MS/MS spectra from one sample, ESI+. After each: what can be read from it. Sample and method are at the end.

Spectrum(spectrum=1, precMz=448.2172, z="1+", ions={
    70.0656: (30.9, "C4H8N+"),
    84.0450: (9.3, "C4H6NO+"),
    127.0863: (53.9, "C6H11N2O+"),
    130.0495: (16.6, "C5H8NO3+"),
    147.0765: (53.5, "C5H11N2O3+"),
    155.0818: (41.3, "C7H11N2O2+"),
    157.0971: (12.9, "C7H13N2O2+"),
    226.1183: (23.5, "C10H16N3O3+"),
    227.1025: (15.8, "C10H15N2O4+"),
    244.1286: (100.0, "C10H18N3O4+"),
    269.1583: (16.7, "C12H21N4O3+ (loss of C9H9NO3)"),
    283.1379: (18.2, "C12H19N4O4+ (loss of C9H11NO2)"),
    331.1628: 11.9,
    411.1988: 9.5
})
Composition C21H30N5O6+; not identified further. This ion alone may not settle the call. Retention 1.3 min.

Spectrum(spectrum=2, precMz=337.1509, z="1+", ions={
    84.0821: (6.5, "C5H10N+"),
    110.0711: (23.7, "C5H8N3+"),
    120.0814: 100.0,
    121.0838: 12.0,
    136.0741: 5.4,
    177.1032: (35.9, "C10H13N2O+ (loss of C5H8N2O4)"),
    225.1040: (4.6, "C14H13N2O+ (loss of CH8N2O4)"),
    249.1461: 4.3,
    290.1135: (5.5, "C14H16N3O4+ (loss of CH5NO)")
})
C15H21N4O5+; most likely C15H20N4O5 as [M+H]+. No structure assigned. Retention 1.4 min.

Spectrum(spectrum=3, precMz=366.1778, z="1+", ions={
    110.0716: (60.3, "C5H8N3+"),
    111.0768: 5.0,
    166.0614: (10.3, "C7H8N3O2+"),
    176.0824: (52.9, "C9H10N3O+ (loss of C7H14N2O4)"),
    204.0766: (13.1, "C10H10N3O2+ (loss of C6H14N2O3)"),
    209.1418: 5.9,
    221.1037: (100.0, "C10H13N4O2+ (loss of C6H11NO3)"),
    222.1054: 9.2,
    249.0987: (37.2, "C11H13N4O3+ (loss of C5H11NO2)"),
    250.1018: 4.2,
    255.1437: (4.3, "C11H19N4O3+ (loss of C5H5NO2)"),
    366.1765: (10.1, "C16H24N5O5+ (precursor)")
})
Composition C16H24N5O5+; not identified further. Retention 1.4 min.

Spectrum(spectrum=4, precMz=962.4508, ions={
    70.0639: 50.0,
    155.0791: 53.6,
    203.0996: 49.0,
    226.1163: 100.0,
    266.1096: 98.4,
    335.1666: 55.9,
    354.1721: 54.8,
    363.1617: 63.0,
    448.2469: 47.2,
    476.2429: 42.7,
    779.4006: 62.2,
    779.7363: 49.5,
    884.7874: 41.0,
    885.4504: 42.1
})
Unknown. Retention 3.0 min.

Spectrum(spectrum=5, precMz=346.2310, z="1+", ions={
    74.0600: (10.9, "C3H8NO+"),
    84.0787: 14.8,
    86.0962: (27.4, "C5H12N+"),
    101.0693: (18.4, "C4H9N2O+"),
    110.0708: (94.4, "C5H8N3+"),
    120.0794: 12.5,
    129.0996: 11.7,
    136.0745: (19.8, "C8H10NO+"),
    142.1222: (17.9, "C8H16NO+"),
    176.0806: (12.0, "C9H10N3O+ (loss of C7H22O4)"),
    176.1173: (9.3, "C10H14N3+ (loss of C6H18O5)"),
    187.1430: (100.0, "C9H19N2O2+ (loss of C7H13NO3)"),
    188.1462: 11.3,
    231.1218: (11.4, "C11H19O5+ (loss of C5H13N3)")
})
C16H32N3O5+; most likely C16H31N3O5 as [M+H]+. No structure assigned. Likely class: Polypeptides. Retention 3.2 min.
Structure candidates for C16H31N3O5 [M+H]+, most likely first: Thr-Ile-Leu, CCC(C)C(NC(=O)C(N)C(C)O)C(=O)NC(CC(C)C)C(=O)O: 10% | Thr-Ile-Ile, CCC(C)C(NC(=O)C(NC(=O)C(N)C(C)O)C(C)CC)C(=O)O: 8% | Thr-Leu-Ile, CCC(C)C(NC(=O)C(CC(C)C)NC(=O)C(N)C(C)O)C(=O)O: 5% | Thr-Leu-Leu, CC(C)CC(NC(=O)C(CC(C)C)NC(=O)C(N)C(C)O)C(=O)O: 4% | none of these: 73%

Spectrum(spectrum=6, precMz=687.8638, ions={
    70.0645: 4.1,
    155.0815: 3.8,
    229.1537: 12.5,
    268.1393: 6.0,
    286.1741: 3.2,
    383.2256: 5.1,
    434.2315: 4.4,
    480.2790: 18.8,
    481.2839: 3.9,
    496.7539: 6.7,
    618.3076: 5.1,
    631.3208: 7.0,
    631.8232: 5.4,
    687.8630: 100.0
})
No annotation. Retention 3.5 min.

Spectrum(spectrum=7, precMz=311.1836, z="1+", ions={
    111.0434: (7.0, "C6H7O2+"),
    125.0588: (8.3, "C7H9O2+ (loss of C10H18O3)"),
    153.0531: (16.4, "C8H9O3+ (loss of C9H18O2)"),
    181.1230: (10.0, "C11H17O2+ (loss of C6H10O3)"),
    191.1055: (13.3, "C12H15O2+ (loss of C5H12O3)"),
    209.1167: (100.0, "C12H17O3+ (loss of C5H10O2)"),
    210.1201: 8.5,
    237.1098: (21.4, "C13H17O4+ (loss of C4H10O)")
})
C17H27O5+; most likely C17H26O5 as [M+H]+. No structure assigned. Retention 5.5 min.

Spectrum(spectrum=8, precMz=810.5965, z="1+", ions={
    146.9809: 30.3,
    184.0724: (100.0, "C5H15NO4P+"),
    603.5312: 5.6,
    605.5491: (4.6, "C39H73O4+"),
    625.5139: 13.0,
    626.5182: 5.9,
    627.5281: 8.7,
    749.5065: 11.2,
    750.5085: 5.1,
    751.5229: (9.7, "C43H76O8P+ (loss of C3H9N)"),
    808.5797: 19.2,
    810.5991: (14.5, "C46H85NO8P+ (precursor)")
})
C46H85NO8P+; most likely C46H84NO8P as [M+H]+. No structure assigned. Retention 7.4 min.

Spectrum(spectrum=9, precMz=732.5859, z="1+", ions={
    184.0727: (100.0, "C5H15NO4P+"),
    185.0751: 8.0,
    591.5677: (21.9, "C39H75O3+ (loss of C2H8NO4P)"),
    592.5728: 11.0
})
Composition C41H83NO7P+; not identified further. Likely class: Glycerophospholipids. Retention 7.5 min.

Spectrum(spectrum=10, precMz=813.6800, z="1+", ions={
    146.9810: 11.0,
    184.0725: (100.0, "C5H15NO4P+"),
    185.0758: 6.9,
    627.5278: 7.0,
    751.5195: 5.6,
    810.5920: 10.2,
    811.5970: 6.1
})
C47H94N2O6P+; most likely C47H93N2O6P as [M+H]+. No structure assigned. Likely class: Sphingolipids. Retention 7.8 min.

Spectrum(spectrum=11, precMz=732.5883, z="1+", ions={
    184.0726: (100.0, "C5H15NO4P+"),
    185.0768: 4.4,
    591.5704: (22.4, "C39H75O3+ (loss of C2H8NO4P)"),
    592.5709: 11.5,
    732.5872: (4.4, "C41H83NO7P+ (precursor)")
})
Composition C41H83NO7P+; not identified further. Likely class: Glycerophospholipids. Retention 8.0 min.

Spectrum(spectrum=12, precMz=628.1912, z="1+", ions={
    73.0466: 10.9,
    223.0630: 55.1,
    225.0437: 23.5,
    266.9984: (16.0, "C7H7O11+"),
    281.0502: (22.9, "C9H13O10+"),
    285.0095: (36.2, "C7H9O12+"),
    299.0614: (34.2, "C9H15O11+"),
    341.0168: 12.2,
    355.0690: 100.0,
    356.0701: 29.6,
    357.0654: (17.4, "C11H17O13+"),
    359.0288: 13.1,
    360.0284: 8.7,
    371.1010: 24.1
})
Precursor ion composition C27H34NO16+; no structure assigned. Retention 8.9 min.

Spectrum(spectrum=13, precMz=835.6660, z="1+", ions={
    146.9800: 19.3,
    184.0733: 100.0,
    185.0758: 9.5,
    652.5960: 28.9,
    653.5490: 6.6,
    653.6049: 21.3,
    654.6085: 8.3,
    695.6349: 14.7,
    696.6310: 7.0,
    766.5736: 11.5,
    776.5900: (32.3, "C44H84NNaO6P+ (loss of C3H9N)"),
    777.5956: 17.8,
    778.6035: (12.2, "C44H86NNaO6P+ (loss of C3H7N)"),
    835.6647: (37.3, "C47H93N2NaO6P+ (precursor)")
})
Composition C47H93N2NaO6P+; not identified further. Likely class: Sphingolipids. Retention 9.5 min.

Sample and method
Source: Homo sapiens
MS platform: maXis
Study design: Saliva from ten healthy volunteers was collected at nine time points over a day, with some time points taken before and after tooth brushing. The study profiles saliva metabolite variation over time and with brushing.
Run details: extract: methanol; time: time point 5; material: saliva
Study: SEED - Saliva Metabolomics
